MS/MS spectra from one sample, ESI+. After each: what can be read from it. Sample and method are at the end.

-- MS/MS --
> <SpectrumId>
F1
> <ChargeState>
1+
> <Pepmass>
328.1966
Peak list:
mass: 86.0969; y: 8
mass: 89.0602; y: 24; ion: C4H9O2+
mass: 117.0548; y: 100; ion: C5H9O3+
mass: 133.0859; y: 15; ion: C6H13O3+ loss of C7H17NO5
mass: 161.0807; y: 7; ion: C7H13O4+ loss of C6H17NO4
mass: 177.1120; y: 4; ion: C8H17O4+ loss of C5H13NO4
mass: 311.1697; y: 12; ion: C13H27O8+ loss of NH3
Interpretation: Composition C13H30NO8+; not identified further. Retention 3.7 min.

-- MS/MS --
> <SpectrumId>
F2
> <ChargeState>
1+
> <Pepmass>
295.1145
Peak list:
mass: 84.0813; y: 11; ion: C5H10N+
mass: 86.0970; y: 25; ion: C5H12N+
mass: 104.0532; y: 100; ion: C4H10NS+ loss of C7H13NO3S
mass: 116.0708; y: 6; ion: C5H10NO2+ loss of C6H13NOS2
mass: 120.0810; y: 10
mass: 129.1023; y: 12; ion: C6H13N2O+ loss of C5H10O2S2
mass: 147.0474; y: 22; ion: C6H11O2S+ loss of C5H12N2OS
mass: 164.0739; y: 77; ion: C6H14NO2S+ loss of C5H9NOS
mass: 247.1109; y: 7; ion: C10H19N2O3S+ loss of CH4S
mass: 295.1136; y: 7; ion: C11H23N2O3S2+ precursor
Interpretation: Ion C11H23N2O3S2+, likely [M+H]+ of C11H22N2O3S2; structure open. Class: Carboxylic acids and derivatives. Retention 3.6 min.
Candidates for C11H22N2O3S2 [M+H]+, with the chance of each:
- COC(=O)C(CCSC)NC(=O)C(N)CCSC (in silico): 0.19
- other: 0.81

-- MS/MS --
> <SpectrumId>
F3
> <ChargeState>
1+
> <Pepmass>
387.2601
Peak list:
mass: 84.0449; y: 22; ion: C4H6NO+
mass: 84.0813; y: 32; ion: C5H10N+
mass: 86.0969; y: 100; ion: C5H12N+
mass: 104.0709; y: 10
mass: 116.0708; y: 9; ion: C5H10NO2+
mass: 129.1023; y: 53; ion: C6H13N2O+
mass: 144.0655; y: 77; ion: C6H10NO3+
mass: 161.0920; y: 91; ion: C6H13N2O3+
mass: 185.1647; y: 10
mass: 199.1804; y: 29; ion: C11H23N2O+ loss of C7H12N2O4
Interpretation: Level 3: related to the [M+H]+ ion of isoleucylisoleucyllysine, CCC(C)C(N)C(=O)NC(C(=O)NC(CCCCN)C(=O)O)C(C)CC, with +O -H2 (+13.9793 Da). So [M+H]+ of C18H34N4O5. Suggests CH2 oxidized to a carbonyl. The scaffold is a hypothesis. Retention 3.4 min.

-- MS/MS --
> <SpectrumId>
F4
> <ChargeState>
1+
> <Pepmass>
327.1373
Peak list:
mass: 84.0813; y: 7; ion: C5H10N+
mass: 86.0970; y: 13; ion: C5H12N+
mass: 91.0547; y: 8; ion: C7H7+
mass: 104.0532; y: 18; ion: C4H10NS+
mass: 119.0494; y: 8; ion: C8H7O+
mass: 120.0810; y: 7
mass: 136.0757; y: 100; ion: C8H10NO+ loss of C7H13NO3S
mass: 147.0470; y: 17; ion: C6H11O2S+ loss of C9H12N2O2
mass: 164.0739; y: 46; ion: C6H14NO2S+ loss of C9H9NO2
mass: 219.1127; y: 7; ion: C12H15N2O2+ loss of C3H8O2S
Interpretation: Ion C15H23N2O4S+, likely [M+H]+ of C15H22N2O4S; structure open. Class: Carboxylic acids and derivatives. Retention 3.4 min.
Candidates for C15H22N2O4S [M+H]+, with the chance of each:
- COC(=O)C(CCSC)NC(=O)C(N)Cc1ccc(O)cc1 (in silico): 0.22
- other: 0.78

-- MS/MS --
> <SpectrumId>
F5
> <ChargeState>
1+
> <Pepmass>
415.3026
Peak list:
mass: 84.0813; y: 11; ion: C5H10N+
mass: 86.0969; y: 47; ion: C5H12N+
mass: 89.0602; y: 17
mass: 112.0872; y: 21; ion: C5H10N3+
mass: 129.1023; y: 10; ion: C6H13N2O+
mass: 157.1083; y: 15; ion: C6H13N4O+
mass: 183.1491; y: 14; ion: C10H19N2O+
mass: 225.1708; y: 48; ion: C11H21N4O+ loss of C8H18N2O3
mass: 398.2761; y: 13; ion: C19H36N5O4+ loss of NH3
mass: 415.3025; y: 100; ion: C19H39N6O4+ precursor
Interpretation: Ion C19H39N6O4+, likely [M+H]+ of C19H38N6O4; structure open. Class: Polypeptides. Retention 3.7 min.

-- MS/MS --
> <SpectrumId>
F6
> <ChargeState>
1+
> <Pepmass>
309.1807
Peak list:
mass: 84.0813; y: 5; ion: C5H10N+
mass: 86.0969; y: 100; ion: C5H12N+
mass: 120.0809; y: 12
mass: 121.0843; y: 7
mass: 136.0757; y: 31; ion: C8H10NO+ loss of C8H15NO3
mass: 137.0595; y: 10; ion: C8H9O2+ loss of C8H16N2O2
mass: 150.0773; y: 19
mass: 179.0701; y: 33; ion: C10H11O3+ loss of C6H14N2O
mass: 181.1053; y: 6
mass: 196.0967; y: 65; ion: C10H14NO3+ loss of C6H11NO
Interpretation: Level 3: related to the [M+H]+ ion of Ile-Tyr, CCC(C)C(N)C(=O)NC(Cc1ccc(O)cc1)C(=O)O, with +CH2 (+14.0157 Da). So [M+H]+ of C16H24N2O4. Probably one more CH2 (methylated form or homolog); the site is not known. The formula is firmer than the structure. Retention 3.7 min.

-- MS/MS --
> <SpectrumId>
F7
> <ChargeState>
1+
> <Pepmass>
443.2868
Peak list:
mass: 84.0450; y: 9; ion: C4H6NO+
mass: 84.0814; y: 17; ion: C5H10N+
mass: 86.0970; y: 59; ion: C5H12N+
mass: 116.0709; y: 15; ion: C5H10NO2+
mass: 120.0810; y: 8
mass: 129.1024; y: 16; ion: C6H13N2O+
mass: 130.0864; y: 8; ion: C6H12NO2+
mass: 199.1805; y: 13; ion: C11H23N2O+
mass: 217.1183; y: 100; ion: C9H17N2O4+
mass: 231.1339; y: 8; ion: C10H19N2O4+
Interpretation: Ion C21H39N4O6+, likely [M+H]+ of C21H38N4O6; structure open. Retention 3.5 min.

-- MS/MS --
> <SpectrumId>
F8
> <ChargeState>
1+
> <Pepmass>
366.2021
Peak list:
mass: 84.0813; y: 31; ion: C5H10N+
mass: 86.0969; y: 100; ion: C5H12N+
mass: 120.0809; y: 27
mass: 129.1023; y: 32; ion: C6H13N2O+
mass: 136.0757; y: 86; ion: C8H10NO+
mass: 143.1178; y: 62; ion: C7H15N2O+
mass: 173.1284; y: 30; ion: C8H17N2O2+ loss of C10H11NO3
mass: 179.0701; y: 56; ion: C10H11O3+ loss of C8H17N3O2
mass: 196.0967; y: 88; ion: C10H14NO3+ loss of C8H14N2O2
mass: 201.1232; y: 23; ion: C9H17N2O3+ loss of C9H11NO2
Interpretation: Ion C18H28N3O5+, likely [M+H]+ of C18H27N3O5; structure open. Retention 3.6 min.

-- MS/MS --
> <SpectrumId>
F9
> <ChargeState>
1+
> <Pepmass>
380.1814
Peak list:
mass: 86.0969; y: 60; ion: C5H12N+
mass: 102.0553; y: 20; ion: C4H8NO2+
mass: 116.0708; y: 11; ion: C5H10NO2+
mass: 120.0809; y: 100
mass: 136.0756; y: 39; ion: C8H10NO+
mass: 162.0759; y: 19; ion: C6H12NO4+
mass: 217.0969; y: 24; ion: C12H13N2O2+ loss of C6H13NO4
mass: 233.1131; y: 13; ion: C9H17N2O5+ loss of C9H9NO
mass: 233.1646; y: 19; ion: C14H21N2O+ loss of C4H5NO5
mass: 249.1591; y: 19
Interpretation: Ion C18H26N3O6+, likely [M+H]+ of C18H25N3O6; structure open. Retention 3.7 min.

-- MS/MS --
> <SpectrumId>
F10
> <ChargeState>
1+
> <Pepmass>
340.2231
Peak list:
mass: 84.0813; y: 19; ion: C5H10N+
mass: 86.0969; y: 56; ion: C5H12N+
mass: 120.0809; y: 17
mass: 129.1023; y: 15; ion: C6H13N2O+
mass: 130.0863; y: 69; ion: C6H12NO2+
mass: 183.1491; y: 58; ion: C10H19N2O+ loss of C7H11NO3
mass: 209.1647; y: 21; ion: C12H21N2O+ loss of C5H9NO3
mass: 211.1440; y: 51; ion: C11H19N2O2+ loss of C6H11NO2
mass: 227.1388; y: 100; ion: C11H19N2O3+ loss of C6H11NO
mass: 322.2487; y: 33
Interpretation: Ion C17H30N3O4+, likely [M+H]+ of C17H29N3O4; structure open. Retention 3.4 min.
Candidates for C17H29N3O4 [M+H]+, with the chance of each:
- COC(=O)C1CCCN1C(=O)C1CCCN1C(=O)C(N)CC(C)C (in silico): 0.11
- other: 0.89

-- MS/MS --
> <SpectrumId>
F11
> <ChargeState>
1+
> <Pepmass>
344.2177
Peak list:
mass: 84.0813; y: 10; ion: C5H10N+
mass: 86.0969; y: 75; ion: C5H12N+
mass: 129.1023; y: 9; ion: C6H13N2O+
mass: 130.0863; y: 100; ion: C6H12NO2+
mass: 146.1174; y: 8; ion: C7H16NO2+ loss of C9H14N2O3
mass: 171.1126; y: 16; ion: C8H15N2O2+ loss of C8H15NO3
mass: 187.1440; y: 37; ion: C9H19N2O2+ loss of C7H11NO3
mass: 199.1077; y: 9; ion: C9H15N2O3+ loss of C7H15NO2
mass: 199.1803; y: 19; ion: C11H23N2O+ loss of C5H7NO4
mass: 243.1701; y: 31; ion: C12H23N2O3+ loss of C4H7NO2
Interpretation: Ion C16H30N3O5+, likely [M+H]+ of C16H29N3O5; structure open. Class: Carboxylic acids and derivatives. Retention 3.8 min.

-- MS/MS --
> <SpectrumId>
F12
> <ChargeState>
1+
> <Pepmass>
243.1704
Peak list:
mass: 86.0970; y: 24; ion: C5H12N+ loss of C7H11NO3
mass: 130.0864; y: 100; ion: C6H12NO2+ loss of C6H11NO
mass: 146.1176; y: 4
mass: 243.1703; y: 21; ion: C12H23N2O3+ precursor
Interpretation: Ion C12H23N2O3+, likely [M+H]+ of C12H22N2O3; structure open. Class: Carboxylic acids and derivatives. Retention 3.5 min.

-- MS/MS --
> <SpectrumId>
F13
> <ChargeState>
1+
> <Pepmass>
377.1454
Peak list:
mass: 84.0813; y: 7
mass: 86.0969; y: 16
mass: 99.0445; y: 6; ion: C5H7O2+
mass: 120.0810; y: 7
mass: 129.1023; y: 7
mass: 172.0869; y: 9; ion: C10H10N3+
mass: 216.0767; y: 7; ion: C11H10N3O2+ loss of C6H11NO4
mass: 243.0875; y: 100
mass: 359.1343; y: 5
mass: 377.1448; y: 90; ion: C17H21N4O6+ precursor
Interpretation: C17H20N4O6, [M+H]+: Riboflavin or an isomer (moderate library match). Cc1cc2nc3c(=O)[nH]c(=O)nc-3n(CC(O)C(O)C(O)CO)c2cc1C. Retention 3.7 min.

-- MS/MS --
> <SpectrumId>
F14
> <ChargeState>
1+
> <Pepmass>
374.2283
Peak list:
mass: 84.0813; y: 5; ion: C5H10N+
mass: 86.0969; y: 100; ion: C5H12N+
mass: 102.0553; y: 30; ion: C4H8NO2+
mass: 116.0708; y: 5; ion: C5H10NO2+
mass: 132.1019; y: 5; ion: C6H14NO2+
mass: 162.0760; y: 55; ion: C6H12NO4+
mass: 185.1647; y: 71; ion: C10H21N2O+ loss of C7H11NO5
mass: 197.1284; y: 8; ion: C10H17N2O2+ loss of C7H15NO4
mass: 213.1596; y: 21; ion: C11H21N2O2+ loss of C6H11NO4
mass: 215.1389; y: 11; ion: C10H19N2O3+ loss of C7H13NO3
Interpretation: Ion C17H32N3O6+, likely [M+H]+ of C17H31N3O6; structure open. Retention 3.7 min.

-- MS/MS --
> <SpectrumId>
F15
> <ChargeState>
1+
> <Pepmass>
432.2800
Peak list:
mass: 84.0450; y: 7
mass: 84.0813; y: 10
mass: 86.0970; y: 29
mass: 89.0602; y: 100; ion: C4H9O2+
mass: 116.0709; y: 7
mass: 120.0810; y: 9
mass: 129.1023; y: 11
mass: 133.0860; y: 71; ion: C6H13O3+
mass: 177.1121; y: 17; ion: C8H17O4+
mass: 415.2538; y: 14; ion: C18H39O10+ loss of NH3
Interpretation: Composition C18H42NO10+; not identified further. Class: Organooxygen compounds. Retention 3.7 min.

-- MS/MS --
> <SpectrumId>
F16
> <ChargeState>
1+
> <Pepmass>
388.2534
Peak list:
mass: 84.0449; y: 14
mass: 84.0813; y: 25
mass: 86.0970; y: 61
mass: 89.0602; y: 100; ion: C4H9O2+
mass: 129.1023; y: 32
mass: 133.0860; y: 70; ion: C6H13O3+
mass: 144.0655; y: 22
mass: 161.0920; y: 24
mass: 177.1121; y: 18; ion: C8H17O4+
mass: 371.2276; y: 20; ion: C16H35O9+ loss of NH3
Interpretation: Composition C16H38NO9+; not identified further. Class: Organooxygen compounds. Retention 3.4 min.

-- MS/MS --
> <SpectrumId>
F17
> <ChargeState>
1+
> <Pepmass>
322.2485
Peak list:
mass: 84.0813; y: 12; ion: C5H10N+
mass: 86.0969; y: 35; ion: C5H12N+
mass: 96.0812; y: 21; ion: C6H10N+
mass: 113.1076; y: 22; ion: C6H13N2+
mass: 114.0916; y: 32; ion: C6H12NO+
mass: 120.0809; y: 21
mass: 129.1023; y: 27; ion: C6H13N2O+ loss of C12H19NO
mass: 209.1647; y: 77; ion: C12H21N2O+ loss of C6H11NO
mass: 226.1912; y: 10; ion: C12H24N3O+ loss of C6H8O
mass: 322.2485; y: 100; ion: C18H32N3O2+ precursor
Interpretation: Composition C18H32N3O2+; not identified further. Another ion of the same compound would help confirm this. Retention 3.7 min.

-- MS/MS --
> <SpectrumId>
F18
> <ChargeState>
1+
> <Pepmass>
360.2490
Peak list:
mass: 86.0969; y: 100; ion: C5H12N+
mass: 116.0708; y: 13; ion: C5H10NO2+
mass: 130.0863; y: 46; ion: C6H12NO2+
mass: 134.0811; y: 24; ion: C5H12NO3+
mass: 155.1178; y: 11; ion: C8H15N2O+
mass: 199.1803; y: 48; ion: C11H23N2O+ loss of C6H11NO4
mass: 203.1211; y: 8
mass: 227.1752; y: 11; ion: C12H23N2O2+ loss of C5H11NO3
mass: 229.1546; y: 12; ion: C11H21N2O3+ loss of C6H13NO2
mass: 261.1265; y: 12
Interpretation: Ion C17H34N3O5+, likely [M+H]+ of C17H33N3O5; structure open. Retention 3.7 min.

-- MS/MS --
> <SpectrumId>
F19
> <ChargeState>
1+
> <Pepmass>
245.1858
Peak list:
mass: 86.0969; y: 100; ion: C5H12N+ loss of C7H13NO3
mass: 132.1019; y: 36; ion: C6H14NO2+ loss of C6H11NO
mass: 146.1174; y: 12; ion: C7H16NO2+ loss of C5H9NO
mass: 185.1647; y: 4; ion: C10H21N2O+ loss of C2H4O2
mass: 245.1857; y: 7; ion: C12H25N2O3+ precursor
Interpretation: Ion C12H25N2O3+, likely [M+H]+ of C12H24N2O3; structure open. Class: Carboxylic acids and derivatives. Retention 3.7 min.
Candidates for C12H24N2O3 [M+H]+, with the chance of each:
- H-Leu-Ile-OH, CCC(C)C(NC(=O)C(N)CC(C)C)C(=O)O: 0.30
- Leucylleucine, CC(C)CC(N)C(=O)NC(CC(C)C)C(=O)O: 0.12
- H-Ile-Leu-OH, CCC(C)C(N)C(=O)NC(CC(C)C)C(=O)O: 0.07
- Isoleucylisoleucine, CCC(C)C(N)C(=O)NC(C(=O)O)C(C)CC: 0.03
- other: 0.48

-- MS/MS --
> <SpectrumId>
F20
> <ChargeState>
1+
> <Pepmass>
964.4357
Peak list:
mass: 126.0552; y: 13; ion: C6H8NO2+
mass: 138.0550; y: 48; ion: C7H8NO2+
mass: 142.0863; y: 66; ion: C7H12NO2+
mass: 144.0656; y: 18; ion: C6H10NO3+
mass: 168.0655; y: 14; ion: C8H10NO3+
mass: 186.0761; y: 11; ion: C8H12NO4+
mass: 187.1078; y: 100; ion: C8H15N2O3+
mass: 253.1182; y: 15; ion: C12H17N2O4+
mass: 290.1709; y: 26; ion: C12H24N3O5+
mass: 330.1660; y: 27; ion: C14H24N3O6+
Interpretation: Ion C40H66N7O20+, likely [M+H]+ of C40H65N7O20; structure open. Retention 3.6 min.

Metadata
Source given for the study: Lingulodinium
Instrument: Q Exactive
Sample: method: positive mode; setting: coastal pier, red tide bloom; material: seawater dissolved organic matter (PPL extracted)
Data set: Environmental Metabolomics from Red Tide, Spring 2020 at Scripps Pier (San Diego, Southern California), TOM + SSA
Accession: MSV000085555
